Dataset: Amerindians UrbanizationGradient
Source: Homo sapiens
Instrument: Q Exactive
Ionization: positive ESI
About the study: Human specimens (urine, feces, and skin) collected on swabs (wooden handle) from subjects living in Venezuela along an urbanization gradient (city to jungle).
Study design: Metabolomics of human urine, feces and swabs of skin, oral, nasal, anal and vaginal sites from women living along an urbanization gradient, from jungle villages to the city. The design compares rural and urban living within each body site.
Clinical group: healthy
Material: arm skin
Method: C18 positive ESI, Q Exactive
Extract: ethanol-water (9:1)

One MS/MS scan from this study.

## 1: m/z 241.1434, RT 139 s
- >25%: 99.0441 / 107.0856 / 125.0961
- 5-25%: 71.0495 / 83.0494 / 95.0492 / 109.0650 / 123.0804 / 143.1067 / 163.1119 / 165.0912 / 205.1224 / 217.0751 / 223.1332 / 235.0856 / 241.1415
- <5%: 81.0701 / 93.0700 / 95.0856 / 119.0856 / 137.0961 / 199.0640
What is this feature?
Ion formula C13H21O4+; adduct and structure open.
Peaks:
71.0495 = C4H7O+
81.0701 = C6H9+
83.0494 = C5H7O+
95.0492 = C6H7O+
95.0856 = C7H11+
99.0441 = C5H7O2+
107.0856 = C8H11+
109.0650 = C7H9O+
119.0856 = C9H11+
143.1067 = C8H15O2+ loss of C5H6O2
163.1119 = C11H15O+ loss of C2H6O3
165.0912 = C10H13O2+ loss of C3H8O2
205.1224 = C13H17O2+ loss of 2 H2O
223.1332 = C13H19O3+ loss of H2O
241.1415 = precursor
